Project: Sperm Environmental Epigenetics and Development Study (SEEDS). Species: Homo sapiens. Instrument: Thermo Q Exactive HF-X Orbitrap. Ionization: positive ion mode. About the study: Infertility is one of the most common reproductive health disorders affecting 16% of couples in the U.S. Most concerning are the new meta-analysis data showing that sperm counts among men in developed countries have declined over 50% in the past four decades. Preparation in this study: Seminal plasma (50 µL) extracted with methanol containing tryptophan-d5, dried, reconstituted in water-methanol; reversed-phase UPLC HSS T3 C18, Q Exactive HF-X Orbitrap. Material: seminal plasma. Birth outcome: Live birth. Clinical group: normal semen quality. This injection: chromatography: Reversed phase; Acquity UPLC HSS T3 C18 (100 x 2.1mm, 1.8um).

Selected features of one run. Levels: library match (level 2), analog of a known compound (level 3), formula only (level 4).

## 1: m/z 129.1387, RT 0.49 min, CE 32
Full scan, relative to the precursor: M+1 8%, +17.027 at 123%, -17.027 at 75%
m=58.066 i=7 C3H8N+ loss of C4H9N
m=72.081 i=15 C4H10N+ loss of C3H7N
m=82.928 i=4
m=84.081 i=17 C5H10N+ loss of C2H7N
m=84.944 i=4
m=100.939 i=5
m=112.112 i=100 C7H14N+ loss of NH3
m=129.139 i=56 C7H17N2+ precursor
ID: Ion formula C7H17N2+; adduct and structure open. Class: Organonitrogen compounds. Possibly formed in the source.

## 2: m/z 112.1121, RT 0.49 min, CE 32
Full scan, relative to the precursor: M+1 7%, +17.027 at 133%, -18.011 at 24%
m=55.055 i=3 C4H7+ loss of C3H7N
m=70.065 i=2 C4H8N+ loss of C3H6
m=84.081 i=18 C5H10N+ loss of C2H4
m=112.112 i=100 C7H14N+ precursor
ID: Ion formula C7H14N+; adduct and structure open. Possibly formed in the source.

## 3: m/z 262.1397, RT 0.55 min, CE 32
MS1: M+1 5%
m=68.982 i=3
m=84.081 i=100 C5H10N+
m=84.960 i=8
m=85.963 i=2
m=86.993 i=7
m=87.994 i=3
m=88.953 i=3
m=101.108 i=7 C5H13N2+
m=114.988 i=8
m=115.989 i=4
m=129.102 i=25 C6H13N2O+
m=130.086 i=2
m=132.999 i=6
m=133.999 i=3
m=147.113 i=4 C6H15N2O2+
m=181.915 i=9
m=182.913 i=7
m=199.926 i=25
m=200.923 i=21
m=215.919 i=3
m=217.938 i=11
m=218.936 i=9
m=219.007 i=2
m=243.916 i=41
m=244.913 i=35
m=245.113 i=18 C10H17N2O5+ loss of NH3
m=262.140 i=45 C10H20N3O5+ precursor
ID: Ion C10H20N3O5+, likely [M+H]+ of C10H19N3O5; structure open. Class: Carboxylic acids and derivatives.
Possible structures for C10H19N3O5 [M+H]+ (probability): H-Lys-Asp-OH, NCCCCC(N)C(=O)NC(CC(=O)O)C(=O)O 0.35; other 0.65

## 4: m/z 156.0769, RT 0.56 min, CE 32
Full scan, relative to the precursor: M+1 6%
m=83.061 i=3
m=95.060 i=6 C5H7N2+ loss of CH3NO2
m=110.071 i=100 C5H8N3+ loss of CH2O2
m=156.077 i=26 C6H10N3O2+ precursor
ID: Ion formula C6H10N3O2+; adduct and structure open. Class: Carboxylic acids and derivatives. Possibly formed in the source.

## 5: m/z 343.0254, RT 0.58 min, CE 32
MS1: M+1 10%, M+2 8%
m=122.925 i=3
m=191.077 i=13
m=207.051 i=100 C8H8F3NO2+•
ID: Formula only (level 4): C11H14BrF3N2O2, [M+H]+.

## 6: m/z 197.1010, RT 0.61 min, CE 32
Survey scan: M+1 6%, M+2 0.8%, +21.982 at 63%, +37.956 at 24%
m=82.038 i=2
m=137.069 i=35 C5H10N2NaO+ loss of CH4N2O
m=138.053 i=45 C5H9NNaO2+ loss of CH5N3
m=162.064 i=14
m=179.090 i=100 C6H12N4NaO+ loss of H2O
m=180.074 i=30 C6H11N3NaO2+ loss of NH3
m=197.101 i=30 C6H14N4NaO2+ precursor
ID: Level 2: Arginine | C6H14N4O2 | [M+Na]+ | NC(=N)NCCCC(N)C(=O)O. Belongs to Organic acids and derivatives / Carboxylic acids and derivatives.

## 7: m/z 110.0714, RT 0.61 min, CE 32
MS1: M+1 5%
m=56.050 i=3 C3H6N+ loss of C2H2N2
m=81.045 i=3 C4H5N2+ loss of CH3N
m=82.053 i=1
m=83.060 i=38 C4H7N2+ loss of HCN
m=93.045 i=30 C5H5N2+ loss of NH3
m=110.071 i=100 C5H8N3+ precursor
ID: Ion formula C5H8N3+; adduct and structure open. Possibly formed in the source.

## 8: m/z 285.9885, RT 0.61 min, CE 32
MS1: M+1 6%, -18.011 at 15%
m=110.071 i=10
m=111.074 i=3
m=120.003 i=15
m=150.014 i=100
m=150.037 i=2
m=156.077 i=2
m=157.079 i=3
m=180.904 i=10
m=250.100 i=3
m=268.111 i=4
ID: Not annotated.

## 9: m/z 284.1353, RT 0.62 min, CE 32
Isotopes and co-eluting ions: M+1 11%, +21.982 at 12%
m=83.060 i=2
m=110.071 i=100 C5H8N3+
m=130.050 i=7 C5H8NO3+
m=138.066 i=5 C6H8N3O+
m=147.076 i=19 C5H11N2O3+
m=155.092 i=6 C6H11N4O+
m=156.077 i=12 C6H10N3O2+
m=221.103 i=4
m=239.110 i=3
m=248.116 i=3
m=249.099 i=13 C11H13N4O3+ loss of H2O + NH3
m=266.125 i=7 C11H16N5O3+ loss of H2O
m=267.110 i=2
m=284.137 i=31 C11H18N5O4+ precursor
ID: Ion C11H18N5O4+, likely [M+H]+ of C11H17N5O4; structure open. Class: Carboxylic acids and derivatives.
Possible structures for C11H17N5O4 [M+H]+ (probability): Histidylglutamine, NC(=O)CCC(NC(=O)C(N)Cc1c[nH]cn1)C(=O)O 0.10; glutaminylhistidine, NC(=O)CCC(N)C(=O)NC(Cc1cnc[nH]1)C(=O)O 0.04; other 0.86

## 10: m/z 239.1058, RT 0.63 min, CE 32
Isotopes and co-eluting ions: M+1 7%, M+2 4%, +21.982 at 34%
m=70.065 i=1 C4H8N+
m=84.081 i=1 C5H10N+
m=88.076 i=4 C4H10NO+
m=112.100 i=2
m=128.094 i=1
m=131.118 i=14 C6H15N2O+
m=143.118 i=1 C7H15N2O+ loss of CH4O3S
m=152.038 i=3 C4H10NO3S+ loss of C4H9NO
m=192.056 i=1
m=221.095 i=1 C8H17N2O3S+ loss of H2O
m=237.090 i=1
m=239.106 i=100 C8H19N2O4S+ precursor
ID: [M+H]+, C8H18N2O4S, O=S(=O)([O-])CCN1CC[NH+](CCO)CC1, 4-(2-Hydroxyethyl)-1-piperazineethanesulfonic acid [level 2]. Class: Diazinanes.

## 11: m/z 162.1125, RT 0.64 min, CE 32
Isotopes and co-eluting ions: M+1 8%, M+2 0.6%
m=60.081 i=11 C3H10N+
m=85.028 i=5 C4H5O2+ loss of C3H11NO
m=102.091 i=5 C5H12NO+ loss of C2H4O2
m=103.039 i=22 C4H7O3+ loss of C3H9N
m=162.113 i=100 C7H16NO3+ precursor
ID: Ion formula C7H16NO3+; adduct and structure open.

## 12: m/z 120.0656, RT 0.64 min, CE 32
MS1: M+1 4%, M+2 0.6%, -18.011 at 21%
m=56.050 i=51 C3H6N+ loss of CH2O2 + H2O
m=57.034 i=3
m=74.060 i=100 C3H8NO+ loss of CH2O2
m=84.044 i=9 C4H6NO+ loss of 2 H2O
m=102.055 i=29 C4H8NO2+ loss of H2O
m=120.066 i=7 C4H10NO3+ precursor
ID: Ion C4H10NO3+, likely [M+H]+ of C4H9NO3; structure open. Class: Carboxylic acids and derivatives.
Possible structures for C4H9NO3 [M+H]+ (probability): threonine, CC(O)C(N)C(=O)O 0.16; other 0.84

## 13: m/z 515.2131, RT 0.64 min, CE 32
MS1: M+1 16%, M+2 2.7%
m=86.097 i=4 C5H12N+
m=104.107 i=97 C5H14NO+
m=125.000 i=7 C2H6O4P+
m=184.074 i=7 C5H15NO4P+
m=258.110 i=100 C8H21NO6P+
m=515.214 i=4 C16H41N2O12P2+ precursor
ID: Ion formula C16H41N2O12P2+; adduct and structure open. Class: Glycerophospholipids.

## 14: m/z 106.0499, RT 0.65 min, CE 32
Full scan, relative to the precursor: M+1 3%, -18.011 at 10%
m=58.066 i=4
m=60.045 i=100 C2H6NO+ loss of CH2O2
m=60.081 i=5
m=70.029 i=4 C3H4NO+ loss of 2 H2O
m=88.040 i=15 C3H6NO2+ loss of H2O
m=106.050 i=8 C3H8NO3+ precursor
ID: Ion formula C3H8NO3+; adduct and structure open. Class: Carboxylic acids and derivatives. Possibly formed in the source.

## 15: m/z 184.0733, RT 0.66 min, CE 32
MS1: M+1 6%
m=60.081 i=6 C3H10N+
m=71.073 i=1
m=86.097 i=30 C5H12N+ loss of C2H3KO2
m=98.984 i=1
m=104.107 i=1 C5H14NO+ loss of C2HKO
m=125.000 i=29 C4H6KO2+ loss of C3H9N
m=166.062 i=1
m=184.074 i=100 C7H15KNO2+ precursor
ID: Ion formula C7H15KNO2+; adduct and structure open. Another ion of the same compound would help confirm this.

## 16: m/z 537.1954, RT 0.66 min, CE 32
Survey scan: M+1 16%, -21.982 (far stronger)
m=86.096 i=6 C5H12N+
m=104.107 i=44 C5H14NO+
m=221.019 i=56
m=280.092 i=100 C8H20NNaO6P+
ID: Ion formula C16H40N2NaO12P2+; adduct and structure open. Class: Glycerophospholipids.

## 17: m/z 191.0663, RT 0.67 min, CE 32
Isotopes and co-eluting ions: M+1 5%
m=70.029 i=63 C3H4NO+
m=74.024 i=33 C2H4NO2+
m=76.039 i=73 C2H6NO2+
m=88.039 i=11 C3H6NO2+
m=116.033 i=3
m=134.045 i=2
m=145.034 i=3
m=145.061 i=100 C5H9N2O3+ loss of CH2O2
m=156.032 i=2
m=173.057 i=3
m=191.066 i=29 C6H11N2O5+ precursor
ID: Ion formula C6H11N2O5+; adduct and structure open. Class: Carboxylic acids and derivatives.

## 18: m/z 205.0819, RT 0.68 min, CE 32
m=76.039 i=43 C2H6NO2+
m=84.044 i=71 C4H6NO+
m=85.047 i=3
m=96.045 i=3
m=99.063 i=2
m=102.055 i=4 C4H8NO2+
m=114.055 i=4
m=126.055 i=5 C6H8NO2+ loss of CH5NO3
m=127.058 i=13
m=130.050 i=100 C5H8NO3+ loss of C2H5NO2
m=138.055 i=4
m=139.058 i=25
m=142.050 i=53 C6H8NO3+ loss of CH5NO2
m=144.066 i=4 C6H10NO3+ loss of CH3NO2
m=145.069 i=12
m=148.060 i=6 C5H10NO4+ loss of C2H3NO
m=159.076 i=5 C6H11N2O3+ loss of CH2O2
m=169.069 i=5
m=170.045 i=5 C7H8NO4+ loss of H2O + NH3
m=187.075 i=9
m=188.055 i=38 C7H10NO5+ loss of NH3
ID: Ion C7H13N2O5+, likely [M+H]+ of C7H12N2O5; structure open. Class: Carboxylic acids and derivatives.
Possible structures for C7H12N2O5 [M+H]+ (probability): Glutamylglycine, NC(CCC(=O)NCC(=O)O)C(=O)O 0.24; glycyl-glutamate, NCC(=O)NC(CCC(=O)O)C(=O)O 0.09; other 0.67
